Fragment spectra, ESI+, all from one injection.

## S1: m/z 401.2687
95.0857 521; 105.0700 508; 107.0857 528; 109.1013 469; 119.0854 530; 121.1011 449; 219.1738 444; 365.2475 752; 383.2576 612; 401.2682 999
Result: Ion formula C25H37O4+; adduct and structure open. Estimated probability 1.00. Observed at 747 s.
Fragment ions: 95.0857 C7H11+ | 105.0700 C8H9+ | 107.0857 C8H11+ | 109.1013 C8H13+ | 119.0854 C9H11+ | 219.1738 C15H23O+ | 365.2475 C25H33O2+ (2 H2O lost) | 383.2576 C25H35O3+ (H2O lost) | 401.2682 precursor

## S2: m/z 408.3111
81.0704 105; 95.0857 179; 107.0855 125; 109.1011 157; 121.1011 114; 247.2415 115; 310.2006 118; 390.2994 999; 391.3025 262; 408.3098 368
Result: Ion C24H42NO4+, likely [M+H]+ of C24H41NO4; structure open. Estimated probability 0.84. Observed at 730 s.
Fragment ions: 81.0704 C6H9+ | 95.0857 C7H11+ | 107.0855 C8H11+ | 109.1011 C8H13+ | 247.2415 C18H31+ | 310.2006 C17H28NO4+ (C7H14 lost) | 390.2994 C24H40NO3+ (H2O lost) | 408.3098 precursor

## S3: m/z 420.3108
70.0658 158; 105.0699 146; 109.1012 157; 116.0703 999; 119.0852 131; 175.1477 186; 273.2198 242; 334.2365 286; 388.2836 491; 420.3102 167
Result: Ion C25H42NO4+, likely [M+H]+ of C25H41NO4; structure open. Estimated probability 0.92. Observed at 741 s.
Fragment ions: 70.0658 C4H8N+ | 105.0699 C8H9+ | 109.1012 C8H13+ | 116.0703 C5H10NO2+ | 119.0852 C9H11+ | 175.1477 C13H19+ | 273.2198 C19H29O+ | 334.2365 C20H32NO3+ (C5H10O lost) | 388.2836 C24H38NO3+ (CH4O lost) | 420.3102 precursor

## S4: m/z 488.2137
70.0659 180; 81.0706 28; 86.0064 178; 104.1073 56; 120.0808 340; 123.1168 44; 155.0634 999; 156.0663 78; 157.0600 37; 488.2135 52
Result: Tentative composition C26H35ClN3O2S+. Estimated probability 0.83. Observed at 624 s.
Fragment ions: 70.0659 C4H8N+ | 86.0064 C3H4NS+ | 104.1073 C5H14NO+ | 120.0808 C8H10N+ | 155.0634 C7H11N2S+ | 488.2135 precursor

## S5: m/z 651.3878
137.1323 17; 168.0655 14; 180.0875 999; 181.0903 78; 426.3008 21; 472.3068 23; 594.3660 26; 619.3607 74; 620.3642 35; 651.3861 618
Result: No confident match or formula. Observed at 580 s.

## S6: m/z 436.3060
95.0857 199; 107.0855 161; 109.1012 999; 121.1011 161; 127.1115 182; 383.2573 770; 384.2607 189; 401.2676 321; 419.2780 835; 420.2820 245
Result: Ion formula C25H42NO5+; adduct and structure open. Estimated probability 1.00. Observed at 592 s.
Fragment ions: 95.0857 C7H11+ | 107.0855 C8H11+ | 109.1012 C8H13+ | 127.1115 C8H15O+ | 383.2573 C25H35O3+ (2 H2O + NH3 lost) | 401.2676 C25H37O4+ (H2O + NH3 lost) | 419.2780 C25H39O5+ (NH3 lost)

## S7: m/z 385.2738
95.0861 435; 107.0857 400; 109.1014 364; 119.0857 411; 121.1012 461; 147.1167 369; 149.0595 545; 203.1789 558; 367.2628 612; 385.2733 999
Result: Ion formula C25H37O3+; adduct and structure open. Class: Prenol lipids. Estimated probability 1.00. Observed at 727 s.
Fragment ions: 95.0861 C7H11+ | 107.0857 C8H11+ | 109.1014 C8H13+ | 119.0857 C9H11+ | 147.1167 C11H15+ | 149.0595 C9H9O2+ | 203.1789 C15H23+ | 367.2628 C25H35O2+ (H2O lost) | 385.2733 precursor

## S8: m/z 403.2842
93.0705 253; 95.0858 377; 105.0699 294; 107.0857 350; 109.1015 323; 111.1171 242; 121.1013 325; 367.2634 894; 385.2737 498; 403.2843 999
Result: Ion formula C25H39O4+; adduct and structure open. Estimated probability 1.00. Observed at 796 s.
Fragment ions: 93.0705 C7H9+ | 95.0858 C7H11+ | 105.0699 C8H9+ | 107.0857 C8H11+ | 109.1015 C8H13+ | 111.1171 C8H15+ | 367.2634 C25H35O2+ (2 H2O lost) | 385.2737 C25H37O3+ (H2O lost) | 403.2843 precursor

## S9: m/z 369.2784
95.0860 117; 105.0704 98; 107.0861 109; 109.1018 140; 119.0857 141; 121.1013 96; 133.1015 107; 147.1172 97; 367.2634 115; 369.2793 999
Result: Ion formula C25H37O2+; adduct and structure open. Estimated probability 1.00. Observed at 770 s.
Fragment ions: 95.0860 C7H11+ | 105.0704 C8H9+ | 107.0861 C8H11+ | 109.1018 C8H13+ | 119.0857 C9H11+ | 147.1172 C11H15+ | 369.2793 precursor

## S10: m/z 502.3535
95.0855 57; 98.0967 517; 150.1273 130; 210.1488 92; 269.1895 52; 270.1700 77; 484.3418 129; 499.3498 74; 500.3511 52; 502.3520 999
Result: Ion formula C30H48NO5+; adduct and structure open. Estimated probability 0.97. Observed at 621 s.
Fragment ions: 95.0855 C7H11+ | 98.0967 C6H12N+ | 150.1273 C10H16N+ | 210.1488 C12H20NO2+ | 269.1895 C19H25O+ | 270.1700 C14H24NO4+ | 484.3418 C30H46NO4+ (H2O lost) | 502.3520 precursor

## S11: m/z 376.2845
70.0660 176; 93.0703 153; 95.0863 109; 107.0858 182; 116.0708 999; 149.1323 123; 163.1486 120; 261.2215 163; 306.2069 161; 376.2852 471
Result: Level 3: related to FA 18:3 amide of leucine, with -CH4 (-16.0313 Da). So [M+H]+ of C23H37NO3. The formula is firmer than the structure. Observed at 768 s.
Fragment ions: 70.0660 C4H8N+ | 93.0703 C7H9+ | 95.0863 C7H11+ | 107.0858 C8H11+ | 116.0708 C5H10NO2+ | 149.1323 C11H17+ | 163.1486 C12H19+ | 261.2215 C18H29O+ | 376.2852 precursor

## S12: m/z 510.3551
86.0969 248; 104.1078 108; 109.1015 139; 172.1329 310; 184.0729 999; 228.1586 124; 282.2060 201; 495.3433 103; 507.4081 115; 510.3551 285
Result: Lipid: LPC 17:0 (C25H52NO7P, [M+H]+). Observed at 609 s.
Fragment ions: 86.0969 C5H12N+ | 104.1078 C5H14NO+ | 109.1015 C8H13+ | 172.1329 C9H18NO2+ | 184.0729 C5H15NO4P+ | 228.1586 C12H22NO3+ | 510.3551 precursor

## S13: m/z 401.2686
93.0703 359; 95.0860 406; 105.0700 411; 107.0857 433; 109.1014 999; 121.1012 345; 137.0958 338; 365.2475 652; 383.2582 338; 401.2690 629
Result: Ion formula C25H37O4+; adduct and structure open. Estimated probability 0.99. Observed at 781 s.
Fragment ions: 93.0703 C7H9+ | 95.0860 C7H11+ | 105.0700 C8H9+ | 107.0857 C8H11+ | 109.1014 C8H13+ | 137.0958 C9H13O+ | 365.2475 C25H33O2+ (2 H2O lost) | 383.2582 C25H35O3+ (H2O lost) | 401.2690 precursor

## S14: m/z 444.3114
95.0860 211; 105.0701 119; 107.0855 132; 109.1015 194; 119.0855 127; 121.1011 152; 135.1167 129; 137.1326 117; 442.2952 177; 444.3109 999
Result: Ion formula C27H42NO4+; adduct and structure open. Estimated probability 1.00. Observed at 729 s.
Fragment ions: 95.0860 C7H11+ | 105.0701 C8H9+ | 107.0855 C8H11+ | 109.1015 C8H13+ | 119.0855 C9H11+ | 444.3109 precursor

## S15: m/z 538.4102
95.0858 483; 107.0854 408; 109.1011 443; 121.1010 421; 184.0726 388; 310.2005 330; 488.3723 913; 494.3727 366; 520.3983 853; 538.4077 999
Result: Best formula C31H55NO6 as [M+H]+; not identified further. Observed at 736 s.
Fragment ions: 95.0858 C7H11+ | 107.0854 C8H11+ | 109.1011 C8H13+ | 310.2005 C17H28NO4+ | 488.3723 C30H50NO4+ (CH6O2 lost) | 520.3983 C31H54NO5+ (H2O lost) | 538.4077 precursor

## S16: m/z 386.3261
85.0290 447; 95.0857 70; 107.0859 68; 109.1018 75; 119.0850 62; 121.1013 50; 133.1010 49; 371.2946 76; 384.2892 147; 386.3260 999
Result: [M+H]+ of CAR 15:0, C22H43NO4 (rule-based lipid annotation). Observed at 580 s.
Fragment ions: 85.0290 C4H5O2+ | 95.0857 C7H11+ | 107.0859 C8H11+ | 109.1018 C8H13+ | 119.0850 C9H11+ | 386.3260 precursor

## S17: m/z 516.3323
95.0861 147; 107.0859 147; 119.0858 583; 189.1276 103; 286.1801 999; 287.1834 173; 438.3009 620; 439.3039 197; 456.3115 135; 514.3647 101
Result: Ion formula C30H46NO6+; adduct and structure open. Estimated probability 0.96. Observed at 668 s.
Fragment ions: 95.0861 C7H11+ | 107.0859 C8H11+ | 119.0858 C9H11+ | 189.1276 C13H17O+ | 286.1801 C18H24NO2+ | 438.3009 C28H40NO3+ (C2H6O3 lost) | 456.3115 C28H42NO4+ (C2H4O2 lost)

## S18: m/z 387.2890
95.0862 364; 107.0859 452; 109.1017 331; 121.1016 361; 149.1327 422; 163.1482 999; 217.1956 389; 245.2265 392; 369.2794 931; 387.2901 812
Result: Ion formula C25H39O3+; adduct and structure open. Estimated probability 1.00. Observed at 769 s.
Fragment ions: 95.0862 C7H11+ | 107.0859 C8H11+ | 109.1017 C8H13+ | 149.1327 C11H17+ | 163.1482 C12H19+ | 217.1956 C16H25+ | 245.2265 C18H29+ | 369.2794 C25H37O2+ (H2O lost) | 387.2901 precursor

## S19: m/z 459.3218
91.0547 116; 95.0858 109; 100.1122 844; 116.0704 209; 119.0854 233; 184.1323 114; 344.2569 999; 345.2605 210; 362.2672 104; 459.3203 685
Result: Ion C27H43N2O4+, likely [M+H]+ of C27H42N2O4; structure open. Estimated probability 0.96. Observed at 643 s.
Fragment ions: 91.0547 C7H7+ | 95.0858 C7H11+ | 100.1122 C6H14N+ | 116.0704 C5H10NO2+ | 119.0854 C9H11+ | 184.1323 C10H18NO2+ | 344.2569 C22H34NO2+ | 362.2672 C22H36NO3+ (C5H7NO lost) | 459.3203 precursor

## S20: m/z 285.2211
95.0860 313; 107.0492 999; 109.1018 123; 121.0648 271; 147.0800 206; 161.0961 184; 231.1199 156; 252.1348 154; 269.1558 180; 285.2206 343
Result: Ion formula C20H29O+; adduct and structure open. Estimated probability 1.00. Observed at 782 s.
Fragment ions: 95.0860 C7H11+ | 107.0492 C7H7O+ | 109.1018 C8H13+ | 121.0648 C8H9O+ | 147.0800 C10H11O+ | 161.0961 C11H13O+ | 285.2206 precursor

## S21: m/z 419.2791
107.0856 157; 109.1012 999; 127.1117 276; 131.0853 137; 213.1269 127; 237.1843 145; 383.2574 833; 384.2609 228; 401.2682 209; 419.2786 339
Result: Ion formula C25H39O5+; adduct and structure open. Estimated probability 1.00. Observed at 588 s.
Fragment ions: 107.0856 C8H11+ | 109.1012 C8H13+ | 127.1117 C8H15O+ | 131.0853 C10H11+ | 213.1269 C15H17O+ | 237.1843 C15H25O2+ | 383.2574 C25H35O3+ (2 H2O lost) | 401.2682 C25H37O4+ (H2O lost) | 419.2786 precursor

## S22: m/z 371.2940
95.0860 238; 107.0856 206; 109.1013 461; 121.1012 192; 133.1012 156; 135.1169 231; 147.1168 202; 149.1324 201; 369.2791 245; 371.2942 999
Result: Ion formula C25H39O2+; adduct and structure open. Estimated probability 0.99. Observed at 787 s.
Fragment ions: 95.0860 C7H11+ | 107.0856 C8H11+ | 109.1013 C8H13+ | 147.1168 C11H15+ | 149.1324 C11H17+ | 371.2942 precursor

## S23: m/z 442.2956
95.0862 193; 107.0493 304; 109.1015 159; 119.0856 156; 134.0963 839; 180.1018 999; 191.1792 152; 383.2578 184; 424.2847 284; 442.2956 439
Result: Ion formula C27H40NO4+; adduct and structure open. Estimated probability 1.00. Observed at 678 s.
Fragment ions: 95.0862 C7H11+ | 107.0493 C7H7O+ | 109.1015 C8H13+ | 119.0856 C9H11+ | 134.0963 C9H12N+ | 180.1018 C10H14NO2+ | 191.1792 C14H23+ | 383.2578 C25H35O3+ (C2H5NO lost) | 424.2847 C27H38NO3+ (H2O lost) | 442.2956 precursor

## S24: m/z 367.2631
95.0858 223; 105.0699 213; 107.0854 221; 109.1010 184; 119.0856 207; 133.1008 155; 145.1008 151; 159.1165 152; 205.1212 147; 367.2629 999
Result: Ion formula C25H35O2+; adduct and structure open. Estimated probability 0.91. Observed at 764 s.
Fragment ions: 95.0858 C7H11+ | 105.0699 C8H9+ | 107.0854 C8H11+ | 109.1010 C8H13+ | 119.0856 C9H11+ | 145.1008 C11H13+ | 159.1165 C12H15+ | 205.1212 C13H17O2+ | 367.2629 precursor

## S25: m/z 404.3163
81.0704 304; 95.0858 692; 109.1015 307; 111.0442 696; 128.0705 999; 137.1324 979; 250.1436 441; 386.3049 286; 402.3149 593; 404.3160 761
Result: Ion formula C25H42NO3+; adduct and structure open. Estimated probability 0.99. Observed at 612 s.
Fragment ions: 81.0704 C6H9+ | 95.0858 C7H11+ | 109.1015 C8H13+ | 111.0442 C6H7O2+ | 128.0705 C6H10NO2+ | 250.1436 C14H20NO3+ | 386.3049 C25H40NO2+ (H2O lost) | 404.3160 precursor

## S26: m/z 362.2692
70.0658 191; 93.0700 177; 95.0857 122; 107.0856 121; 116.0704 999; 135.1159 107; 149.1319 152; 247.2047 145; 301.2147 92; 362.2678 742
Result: Ion C22H36NO3+, likely [M+H]+ of C22H35NO3; structure open. Estimated probability 0.83. Observed at 741 s.
Fragment ions: 70.0658 C4H8N+ | 93.0700 C7H9+ | 95.0857 C7H11+ | 107.0856 C8H11+ | 116.0704 C5H10NO2+ | 149.1319 C11H17+ | 247.2047 C17H27O+ | 301.2147 C20H29O2+ (C2H7NO lost) | 362.2678 precursor

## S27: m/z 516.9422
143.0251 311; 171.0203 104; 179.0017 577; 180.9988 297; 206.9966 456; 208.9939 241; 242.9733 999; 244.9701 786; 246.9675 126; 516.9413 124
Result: No annotation. Observed at 778 s.

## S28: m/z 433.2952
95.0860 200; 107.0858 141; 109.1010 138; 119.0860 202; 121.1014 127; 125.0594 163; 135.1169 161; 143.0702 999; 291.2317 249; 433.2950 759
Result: Ion formula C26H41O5+; adduct and structure open. Estimated probability 1.00. Observed at 712 s.
Fragment ions: 95.0860 C7H11+ | 107.0858 C8H11+ | 109.1010 C8H13+ | 119.0860 C9H11+ | 125.0594 C7H9O2+ | 143.0702 C7H11O3+ | 291.2317 C19H31O2+ | 433.2950 precursor

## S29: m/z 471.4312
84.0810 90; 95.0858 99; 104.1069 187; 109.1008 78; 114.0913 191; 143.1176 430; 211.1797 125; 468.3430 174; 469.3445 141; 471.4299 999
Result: Ion C31H55N2O+, likely [M+H]+ of C31H54N2O; structure open. Class: Prenol lipids. Estimated probability 0.98. Observed at 565 s.
Fragment ions: 84.0810 C5H10N+ | 95.0858 C7H11+ | 104.1069 C5H14NO+ | 109.1008 C8H13+ | 114.0913 C6H12NO+ | 143.1176 C7H15N2O+ | 211.1797 C12H23N2O+ | 471.4299 precursor

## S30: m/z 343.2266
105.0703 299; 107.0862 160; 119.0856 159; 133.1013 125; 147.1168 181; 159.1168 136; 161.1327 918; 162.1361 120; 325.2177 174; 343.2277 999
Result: Ion formula C22H31O3+; adduct and structure open. Estimated probability 0.99. Observed at 770 s.
Fragment ions: 105.0703 C8H9+ | 107.0862 C8H11+ | 119.0856 C9H11+ | 147.1168 C11H15+ | 159.1168 C12H15+ | 161.1327 C12H17+ | 325.2177 C22H29O2+ (H2O lost) | 343.2277 precursor

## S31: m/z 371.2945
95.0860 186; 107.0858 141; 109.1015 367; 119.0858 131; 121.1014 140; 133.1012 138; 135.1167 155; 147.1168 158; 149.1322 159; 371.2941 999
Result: Ion formula C25H39O2+; adduct and structure open. Estimated probability 1.00. Observed at 716 s.
Fragment ions: 95.0860 C7H11+ | 107.0858 C8H11+ | 109.1015 C8H13+ | 119.0858 C9H11+ | 147.1168 C11H15+ | 149.1322 C11H17+ | 371.2941 precursor

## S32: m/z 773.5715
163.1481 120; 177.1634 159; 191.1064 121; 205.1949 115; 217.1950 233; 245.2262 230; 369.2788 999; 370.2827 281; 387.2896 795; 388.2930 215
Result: Ion formula C50H77O6+; adduct and structure open. Estimated probability 0.97. Observed at 772 s.
Fragment ions: 163.1481 C12H19+ | 177.1634 C13H21+ | 191.1064 C12H15O2+ | 205.1949 C15H25+ | 217.1950 C16H25+ | 245.2262 C18H29+ | 369.2788 C25H37O2+ | 387.2896 C25H39O3+

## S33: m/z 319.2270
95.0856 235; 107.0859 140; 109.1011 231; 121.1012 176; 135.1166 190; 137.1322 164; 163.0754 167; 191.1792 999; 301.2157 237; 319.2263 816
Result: Ion C20H31O3+, likely [M+H]+ of C20H30O3; structure open. Estimated probability 0.75. Observed at 679 s.
Candidates for C20H30O3 [M+H]+, with the chance of each: 29% CC1(C)CCCC2(C)C1CCC1(C)OC(C(C=O)=CC=O)CC12 | 6% CC1=CC(=O)OC12CC1C(C)(CCC3C(C)(C)CCCC31C)O2 | 4% Zerumin A, C=C1CCC2C(C)(C)CCCC2(C)C1CC=C(C=O)CC(=O)O | 4% Coronarin D, C=C1CCC2C(C)(C)CCCC2(C)C1CC=C1CC(O)OC1=O | 57% not listed
Fragment ions: 95.0856 C7H11+ | 107.0859 C8H11+ | 109.1011 C8H13+ | 163.0754 C10H11O2+ | 191.1792 C14H23+ | 301.2157 C20H29O2+ (H2O lost) | 319.2263 precursor

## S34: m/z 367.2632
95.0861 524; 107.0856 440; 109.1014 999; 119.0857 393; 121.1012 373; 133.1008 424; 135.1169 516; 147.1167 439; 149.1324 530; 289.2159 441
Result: Ion formula C25H35O2+; adduct and structure open. Estimated probability 0.91. Observed at 722 s.
Fragment ions: 95.0861 C7H11+ | 107.0856 C8H11+ | 109.1014 C8H13+ | 119.0857 C9H11+ | 147.1167 C11H15+ | 149.1324 C11H17+ | 289.2159 C19H29O2+ (C6H6 lost)

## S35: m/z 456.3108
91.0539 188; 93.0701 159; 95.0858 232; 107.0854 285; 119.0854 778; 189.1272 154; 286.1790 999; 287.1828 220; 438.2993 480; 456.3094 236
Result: Ion formula C28H42NO4+; adduct and structure open. Estimated probability 0.99. Observed at 616 s.
Fragment ions: 91.0539 C7H7+ | 93.0701 C7H9+ | 95.0858 C7H11+ | 107.0854 C8H11+ | 119.0854 C9H11+ | 189.1272 C13H17O+ | 286.1790 C18H24NO2+ | 438.2993 C28H40NO3+ (H2O lost) | 456.3094 precursor

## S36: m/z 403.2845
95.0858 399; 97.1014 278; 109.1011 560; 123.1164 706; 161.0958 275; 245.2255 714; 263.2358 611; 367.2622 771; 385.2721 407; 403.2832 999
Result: Ion formula C25H39O4+; adduct and structure open. Estimated probability 1.00. Observed at 736 s.
Fragment ions: 95.0858 C7H11+ | 97.1014 C7H13+ | 109.1011 C8H13+ | 161.0958 C11H13O+ | 245.2255 C18H29+ | 263.2358 C18H31O+ | 367.2622 C25H35O2+ (2 H2O lost) | 385.2721 C25H37O3+ (H2O lost) | 403.2832 precursor

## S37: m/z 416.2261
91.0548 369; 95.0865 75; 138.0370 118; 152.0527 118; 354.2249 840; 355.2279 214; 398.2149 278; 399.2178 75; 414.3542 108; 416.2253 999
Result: Ion C24H34NO3S+, likely [M+H]+ of C24H33NO3S; structure open. Estimated probability 0.93. Observed at 704 s.
Fragment ions: 91.0548 C7H7+ | 95.0865 C7H11+ | 138.0370 C7H8NS+ | 152.0527 C8H10NS+ | 354.2249 C23H32NS+ (CH2O3 lost) | 398.2149 C24H32NO2S+ (H2O lost) | 416.2253 precursor

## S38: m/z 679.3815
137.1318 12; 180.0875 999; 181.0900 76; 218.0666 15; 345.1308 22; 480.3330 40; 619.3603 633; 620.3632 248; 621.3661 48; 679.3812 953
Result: Unknown. Observed at 555 s.

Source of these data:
Sample origin: Tethya (sponge)
Preparation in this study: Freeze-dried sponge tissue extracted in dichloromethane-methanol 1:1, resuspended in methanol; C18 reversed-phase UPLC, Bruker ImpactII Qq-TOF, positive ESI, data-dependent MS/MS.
Run details: material: frozen sponge tissue; setting: Solomon Islands; method: C18 reversed phase, positive ESI, Bruker ImpactII Qq-TOF; extract: dichloromethane-methanol (1:1)
Data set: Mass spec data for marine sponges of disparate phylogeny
